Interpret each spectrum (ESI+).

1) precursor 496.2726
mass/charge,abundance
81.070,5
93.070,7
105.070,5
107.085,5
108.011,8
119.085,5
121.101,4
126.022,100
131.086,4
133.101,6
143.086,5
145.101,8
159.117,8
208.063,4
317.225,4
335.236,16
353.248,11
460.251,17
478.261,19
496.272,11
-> The ion is C26H42NO6S+. (p = 1.00). Eluted at 4.4 min.
Peak formulas, by exact mass: 81.070 C6H9+ | 93.070 C7H9+ | 105.070 C8H9+ | 107.085 C8H11+ | 108.011 C2H6NO2S+ | 119.085 C9H11+ | 121.101 C9H13+ | 126.022 C2H8NO3S+ | 131.086 C10H11+ | 143.086 C11H11+ | 145.101 C11H13+ | 159.117 C12H15+ | 208.063 C7H14NO4S+ | 317.225 C24H29+ | 335.236 C24H31O+ | 353.248 C24H33O2+ | 460.251 C26H38NO4S+ loss of 2 H2O | 478.261 C26H40NO5S+ loss of H2O | 496.272 C26H42NO6S+ precursor

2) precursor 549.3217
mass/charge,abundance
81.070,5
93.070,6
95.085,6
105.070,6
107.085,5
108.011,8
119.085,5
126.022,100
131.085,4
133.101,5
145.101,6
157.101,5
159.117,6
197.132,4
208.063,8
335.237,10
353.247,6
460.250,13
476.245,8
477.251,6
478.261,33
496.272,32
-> C26H49N2O8S+; most likely C26H45NO8S as [M+NH4]+. No structure assigned. (p = 0.84). Eluted at 4.4 min.
Structure candidates for C26H45NO8S [M+NH4]+, most likely first: CC(CCC(=O)NCCS(=O)(=O)O)C1CCC2(O)C3C(O)CC4CC(O)CC(O)C4(C)C3CCC12C: 7% | CC(CCC(=O)NCCS(=O)(=O)O)C1CCC2C3C(O)CC4C(O)C(O)CCC4(C)C3CC(O)C12C: 4% | other: 89%
Peak formulas, by exact mass: 81.070 C6H9+ | 93.070 C7H9+ | 95.085 C7H11+ | 105.070 C8H9+ | 107.085 C8H11+ | 108.011 C2H6NO2S+ | 119.085 C9H11+ | 126.022 C2H8NO3S+ | 131.085 C10H11+ | 145.101 C11H13+ | 157.101 C12H13+ | 159.117 C12H15+ | 197.132 C15H17+ | 208.063 C7H14NO4S+ | 460.250 C26H38NO4S+ loss of H11NO4 | 477.251 C23H41O8S+ loss of C3H8N2 | 478.261 C26H40NO5S+ loss of H9NO3 | 496.272 C26H42NO6S+ loss of 2 H2O + NH3

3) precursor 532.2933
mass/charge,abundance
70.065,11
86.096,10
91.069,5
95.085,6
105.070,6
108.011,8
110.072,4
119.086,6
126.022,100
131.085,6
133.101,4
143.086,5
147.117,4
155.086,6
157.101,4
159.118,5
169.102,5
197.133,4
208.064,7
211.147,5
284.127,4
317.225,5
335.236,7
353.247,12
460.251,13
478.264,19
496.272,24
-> C26H46NO8S+; most likely C26H45NO8S as [M+H]+. No structure assigned. Likely class: Steroids and steroid derivatives. (p = 0.95). Eluted at 4.3 min.
Structure candidates for C26H45NO8S [M+H]+, most likely first: CC(CCC(=O)NCCS(=O)(=O)O)C1CCC2C3C(O)CC4C(O)C(O)CCC4(C)C3CC(O)C12C: 9% | CC(CCC(=O)NCCS(=O)(=O)O)C1CCC2(O)C3C(O)CC4CC(O)CC(O)C4(C)C3CCC12C: 5% | CC(CC(O)C(=O)NCCS(=O)(=O)O)C1CC(O)C2C3C(O)CC4CC(O)CCC4(C)C3CCC12C: 5% | CC(CCC(=O)NCCS(=O)(=O)O)C1CCC2C3C(O)C(O)C4CC(O)CCC4(C)C3CC(O)C12C (in silico): 3% | other: 78%
Peak formulas, by exact mass: 70.065 C4H8N+ | 86.096 C5H12N+ | 95.085 C7H11+ | 105.070 C8H9+ | 108.011 C2H6NO2S+ | 119.086 C9H11+ | 126.022 C2H8NO3S+ | 131.085 C10H11+ | 143.086 C11H11+ | 147.117 C11H15+ | 155.086 C12H11+ | 157.101 C12H13+ | 159.118 C12H15+ | 169.102 C13H13+ | 208.064 C7H14NO4S+ | 211.147 C16H19+ | 284.127 C17H18NO3+ | 317.225 C24H29+ | 335.236 C24H31O+ | 353.247 C24H33O2+ | 460.251 C26H38NO4S+ loss of H8O4 | 478.264 C26H40NO5S+ loss of 3 H2O | 496.272 C26H42NO6S+ loss of 2 H2O

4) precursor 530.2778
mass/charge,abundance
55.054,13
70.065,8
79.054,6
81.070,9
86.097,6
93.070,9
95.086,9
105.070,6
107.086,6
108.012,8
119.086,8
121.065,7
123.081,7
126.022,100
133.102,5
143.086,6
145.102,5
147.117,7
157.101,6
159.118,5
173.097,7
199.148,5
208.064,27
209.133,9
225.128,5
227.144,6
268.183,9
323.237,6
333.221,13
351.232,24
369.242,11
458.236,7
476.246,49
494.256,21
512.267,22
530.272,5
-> C26H44NO8S+; most likely C26H43NO8S as [M+H]+. No structure assigned. Likely class: Steroids and steroid derivatives. (p = 0.82). Eluted at 4.4 min.
Peak formulas, by exact mass: 55.054 C4H7+ | 70.065 C4H8N+ | 79.054 C6H7+ | 81.070 C6H9+ | 86.097 C5H12N+ | 93.070 C7H9+ | 95.086 C7H11+ | 105.070 C8H9+ | 107.086 C8H11+ | 108.012 C2H6NO2S+ | 119.086 C9H11+ | 121.065 C8H9O+ | 123.081 C8H11O+ | 126.022 C2H8NO3S+ | 143.086 C11H11+ | 147.117 C11H15+ | 157.101 C12H13+ | 159.118 C12H15+ | 199.148 C15H19+ | 208.064 C7H14NO4S+ | 209.133 C16H17+ | 225.128 C16H17O+ | 227.144 C16H19O+ | 323.237 C23H31O+ | 333.221 C24H29O+ | 351.232 C24H31O2+ | 369.242 C24H33O3+ | 458.236 C26H36NO4S+ loss of H8O4 | 476.246 C26H38NO5S+ loss of 3 H2O | 494.256 C26H40NO6S+ loss of 2 H2O | 512.267 C26H42NO7S+ loss of H2O | 530.272 C26H44NO8S+ precursor

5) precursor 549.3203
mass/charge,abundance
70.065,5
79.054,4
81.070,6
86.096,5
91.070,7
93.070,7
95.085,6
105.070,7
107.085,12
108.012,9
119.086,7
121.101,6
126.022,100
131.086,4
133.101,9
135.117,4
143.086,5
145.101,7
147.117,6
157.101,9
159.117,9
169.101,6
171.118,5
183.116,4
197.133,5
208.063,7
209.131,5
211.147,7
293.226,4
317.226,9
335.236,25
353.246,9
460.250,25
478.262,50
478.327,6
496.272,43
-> C26H49N2O8S+; most likely C26H45NO8S as [M+NH4]+. No structure assigned. (p = 0.83). Eluted at 4.4 min.
Structure candidates for C26H45NO8S [M+NH4]+, most likely first: CC(CCC(=O)NCCS(=O)(=O)O)C1CCC2(O)C3C(O)CC4CC(O)CC(O)C4(C)C3CCC12C: 7% | CC(CCC(=O)NCCS(=O)(=O)O)C1CCC2C3C(O)CC4C(O)C(O)CCC4(C)C3CC(O)C12C: 4% | other: 89%
Peak formulas, by exact mass: 70.065 C4H8N+ | 79.054 C6H7+ | 81.070 C6H9+ | 86.096 C5H12N+ | 93.070 C7H9+ | 95.085 C7H11+ | 105.070 C8H9+ | 107.085 C8H11+ | 108.012 C2H6NO2S+ | 119.086 C9H11+ | 121.101 C9H13+ | 126.022 C2H8NO3S+ | 131.086 C10H11+ | 135.117 C10H15+ | 143.086 C11H11+ | 145.101 C11H13+ | 147.117 C11H15+ | 157.101 C12H13+ | 159.117 C12H15+ | 169.101 C13H13+ | 183.116 C14H15+ | 197.133 C15H17+ | 208.063 C7H14NO4S+ | 209.131 C8H21N2O2S+ | 211.147 C16H19+ | 317.226 C16H33N2O2S+ | 460.250 C26H38NO4S+ loss of H11NO4 | 478.262 C26H40NO5S+ loss of H9NO3 | 496.272 C26H42NO6S+ loss of 2 H2O + NH3

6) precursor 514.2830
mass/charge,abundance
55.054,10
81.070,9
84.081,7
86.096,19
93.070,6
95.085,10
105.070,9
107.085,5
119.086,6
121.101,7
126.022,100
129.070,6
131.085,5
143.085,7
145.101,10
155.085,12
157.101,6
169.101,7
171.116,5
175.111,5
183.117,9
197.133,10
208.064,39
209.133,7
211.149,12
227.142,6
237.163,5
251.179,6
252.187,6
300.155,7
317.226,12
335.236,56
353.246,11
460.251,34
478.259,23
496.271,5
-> The ion is C26H44NO7S+. Likely class: Steroids and steroid derivatives. (p = 1.00). Eluted at 4.4 min.
Peak formulas, by exact mass: 55.054 C4H7+ | 81.070 C6H9+ | 84.081 C5H10N+ | 86.096 C5H12N+ | 93.070 C7H9+ | 95.085 C7H11+ | 105.070 C8H9+ | 107.085 C8H11+ | 119.086 C9H11+ | 121.101 C9H13+ | 126.022 C2H8NO3S+ | 129.070 C10H9+ | 131.085 C10H11+ | 143.085 C11H11+ | 145.101 C11H13+ | 155.085 C12H11+ | 157.101 C12H13+ | 169.101 C13H13+ | 171.116 C13H15+ | 175.111 C12H15O+ | 183.117 C14H15+ | 197.133 C15H17+ | 208.064 C7H14NO4S+ | 209.133 C16H17+ | 211.149 C16H19+ | 227.142 C16H19O+ | 237.163 C18H21+ | 251.179 C19H23+ | 317.226 C24H29+ | 335.236 C24H31O+ | 353.246 C24H33O2+ | 460.251 C26H38NO4S+ loss of 3 H2O | 496.271 C26H42NO6S+ loss of H2O

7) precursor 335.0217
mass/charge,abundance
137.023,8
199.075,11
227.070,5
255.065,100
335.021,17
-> C15H11O7S+; most likely C15H10O7S as [M+H]+. No structure assigned. Likely class: Isoflavonoids. (p = 0.99). Eluted at 4.4 min.
Structure candidates for C15H10O7S [M+H]+, most likely first: [3-(4-hydroxyphenyl)-4-oxochromen-7-yl] hydrogen sulfate, O=c1c(-c2ccc(O)cc2)coc2cc(OS(=O)(=O)O)ccc12: 19% | Daidzein 4'-sulfate, O=c1c(-c2ccc(OS(=O)(=O)O)cc2)coc2cc(O)ccc12: 12% | other: 69%
Peak formulas, by exact mass: 137.023 C7H5O3+ | 199.075 C13H11O2+ | 227.070 C14H11O3+ | 255.065 C15H11O4+ loss of SO3 | 335.021 C15H11O7S+ precursor

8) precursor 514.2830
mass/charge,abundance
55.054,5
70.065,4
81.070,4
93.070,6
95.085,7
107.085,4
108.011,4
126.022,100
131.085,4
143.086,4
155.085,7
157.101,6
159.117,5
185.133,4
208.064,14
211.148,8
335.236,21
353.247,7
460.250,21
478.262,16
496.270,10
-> C26H44NO7S+; most likely C26H43NO7S as [M+H]+. No structure assigned. (p = 0.90). Eluted at 4.4 min.
Structure candidates for C26H43NO7S [M+H]+, most likely first: 7-oxo-taurodeoxycholate, CC(CCC(=O)NCCS(=O)(=O)O)C1CCC2C3C(=O)CC4CC(O)CCC4(C)C3CC(O)C12C: 7% | CC(CCC(=O)NCCS(=O)(=O)O)C1CCC2C3C(=O)C(O)C4CC(O)CCC4(C)C3CCC12C (in silico): 6% | other: 87%
Peak formulas, by exact mass: 55.054 C4H7+ | 70.065 C4H8N+ | 81.070 C6H9+ | 93.070 C7H9+ | 95.085 C7H11+ | 107.085 C8H11+ | 108.011 C2H6NO2S+ | 126.022 C2H8NO3S+ | 131.085 C10H11+ | 143.086 C11H11+ | 155.085 C12H11+ | 157.101 C12H13+ | 159.117 C12H15+ | 185.133 C14H17+ | 208.064 C7H14NO4S+ | 211.148 C16H19+ | 335.236 C24H31O+ | 353.247 C24H33O2+ | 460.250 C26H38NO4S+ loss of 3 H2O | 478.262 C26H40NO5S+ loss of 2 H2O

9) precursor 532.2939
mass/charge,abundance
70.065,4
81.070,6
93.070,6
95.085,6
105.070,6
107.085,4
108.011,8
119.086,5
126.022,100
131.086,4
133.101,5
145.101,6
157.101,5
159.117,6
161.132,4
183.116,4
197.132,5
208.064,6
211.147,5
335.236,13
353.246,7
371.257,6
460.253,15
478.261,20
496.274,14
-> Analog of taurohyocholic acid (CC(CCC(=O)NCCS(=O)(=O)O)C1CCC2C3C(O)C(O)C4CC(O)CCC4(C)C3CCC12C); mass difference +15.9949, +O. That gives C26H45NO8S ([M+H]+). The scaffold is a hypothesis. Eluted at 4.4 min.
Peak formulas, by exact mass: 81.070 C6H9+ | 93.070 C7H9+ | 95.085 C7H11+ | 105.070 C8H9+ | 107.085 C8H11+ | 108.011 C2H6NO2S+ | 119.086 C9H11+ | 126.022 C2H8NO3S+ | 131.086 C10H11+ | 145.101 C11H13+ | 157.101 C12H13+ | 159.117 C12H15+ | 161.132 C12H17+ | 183.116 C14H15+ | 197.132 C15H17+ | 208.064 C7H14NO4S+ | 211.147 C16H19+ | 335.236 C24H31O+ | 353.246 C24H33O2+

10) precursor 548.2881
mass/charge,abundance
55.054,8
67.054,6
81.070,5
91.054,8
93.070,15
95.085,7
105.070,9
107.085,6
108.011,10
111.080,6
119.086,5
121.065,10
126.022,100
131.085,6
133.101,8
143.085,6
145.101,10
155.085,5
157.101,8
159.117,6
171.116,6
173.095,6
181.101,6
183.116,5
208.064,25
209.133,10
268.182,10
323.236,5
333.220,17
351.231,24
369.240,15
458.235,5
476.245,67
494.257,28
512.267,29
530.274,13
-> C26H46NO9S+; most likely C26H45NO9S as [M+H]+. No structure assigned. Likely class: Steroids and steroid derivatives. (p = 0.97). Eluted at 4.4 min.
Structure candidates for C26H45NO9S [M+H]+, most likely first: CC(CCC(=O)NCCS(=O)(=O)O)C1C(O)C(O)C2C3CC(O)C4(O)CC(O)CCC4(C)C3CCC12C (in silico): 10% | CC(CCC(=O)NCCS(=O)(=O)O)C1CCC2C3C(O)C(O)C4CC(O)C(O)CC4(C)C3CC(O)C12C (in silico): 3% | other: 87%
Peak formulas, by exact mass: 55.054 C4H7+ | 67.054 C5H7+ | 81.070 C6H9+ | 91.054 C7H7+ | 93.070 C7H9+ | 95.085 C7H11+ | 105.070 C8H9+ | 107.085 C8H11+ | 108.011 C2H6NO2S+ | 111.080 C7H11O+ | 119.086 C9H11+ | 121.065 C8H9O+ | 126.022 C2H8NO3S+ | 131.085 C10H11+ | 143.085 C11H11+ | 145.101 C11H13+ | 155.085 C12H11+ | 157.101 C12H13+ | 159.117 C12H15+ | 171.116 C13H15+ | 173.095 C12H13O+ | 181.101 C14H13+ | 183.116 C14H15+ | 208.064 C7H14NO4S+ | 209.133 C16H17+ | 268.182 C19H24O+• | 323.236 C23H31O+ | 333.220 C24H29O+ | 351.231 C24H31O2+ | 369.240 C24H33O3+ | 458.235 C26H36NO4S+ loss of H10O5 | 476.245 C26H38NO5S+ loss of H8O4 | 494.257 C26H40NO6S+ loss of 3 H2O | 512.267 C26H42NO7S+ loss of 2 H2O

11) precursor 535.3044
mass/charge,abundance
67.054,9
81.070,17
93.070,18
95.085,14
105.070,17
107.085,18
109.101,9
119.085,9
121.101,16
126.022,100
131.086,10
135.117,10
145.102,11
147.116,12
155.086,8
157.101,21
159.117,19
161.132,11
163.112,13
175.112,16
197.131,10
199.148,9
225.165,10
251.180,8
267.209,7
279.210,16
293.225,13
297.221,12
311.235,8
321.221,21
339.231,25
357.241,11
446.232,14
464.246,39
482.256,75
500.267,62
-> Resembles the [M+NH4]+ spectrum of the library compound (CC(CCC(=O)O)C1CCC2C3C(O)CC4CC(NCCS(=O)(=O)O)CCC4(C)C3CC(O)C12C, m/z 533.3255); the precursor differs by +O -CH2. Ion C25H47N2O8S+, neutral C25H43NO8S. Treat the relationship as a lead only. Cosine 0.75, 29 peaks. Eluted at 4.4 min.
Peak formulas, by exact mass: 81.070 C6H9+ | 93.070 C7H9+ | 95.085 C7H11+ | 105.070 C8H9+ | 107.085 C8H11+ | 109.101 C8H13+ | 119.085 C9H11+ | 121.101 C9H13+ | 126.022 C2H8NO3S+ | 131.086 C10H11+ | 135.117 C10H15+ | 145.102 C11H13+ | 147.116 C11H15+ | 157.101 C12H13+ | 159.117 C12H15+ | 161.132 C12H17+ | 163.112 C11H15O+ | 175.112 C12H15O+ | 199.148 C15H19+ | 357.241 C23H33O3+ | 446.232 C22H38O7S+• | 464.246 C25H38NO5S+ loss of H9NO3 | 482.256 C25H40NO6S+ loss of 2 H2O + NH3 | 500.267 C25H42NO7S+ loss of H2O + NH3

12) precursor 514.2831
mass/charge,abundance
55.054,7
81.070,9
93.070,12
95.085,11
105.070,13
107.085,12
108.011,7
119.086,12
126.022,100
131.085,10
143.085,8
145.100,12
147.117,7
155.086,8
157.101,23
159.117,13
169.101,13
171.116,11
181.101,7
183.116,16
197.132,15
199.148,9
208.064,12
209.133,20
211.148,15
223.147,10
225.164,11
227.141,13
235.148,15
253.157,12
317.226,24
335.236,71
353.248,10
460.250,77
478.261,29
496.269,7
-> The ion is C26H44NO7S+. (p = 1.00). Eluted at 4.5 min.
Peak formulas, by exact mass: 55.054 C4H7+ | 81.070 C6H9+ | 93.070 C7H9+ | 95.085 C7H11+ | 105.070 C8H9+ | 107.085 C8H11+ | 108.011 C2H6NO2S+ | 119.086 C9H11+ | 126.022 C2H8NO3S+ | 131.085 C10H11+ | 143.085 C11H11+ | 145.100 C11H13+ | 147.117 C11H15+ | 155.086 C12H11+ | 157.101 C12H13+ | 159.117 C12H15+ | 169.101 C13H13+ | 171.116 C13H15+ | 181.101 C14H13+ | 183.116 C14H15+ | 197.132 C15H17+ | 199.148 C15H19+ | 208.064 C7H14NO4S+ | 209.133 C16H17+ | 211.148 C16H19+ | 223.147 C17H19+ | 225.164 C17H21+ | 235.148 C18H19+ | 317.226 C24H29+ | 335.236 C24H31O+ | 353.248 C24H33O2+ | 460.250 C26H38NO4S+ loss of 3 H2O | 478.261 C26H40NO5S+ loss of 2 H2O

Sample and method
Sample origin: Mus musculus
Instrument: Q Exactive
Extract: 70% methanol
Material: gallbladder
Data set: BAAT knockout mouse metabolome
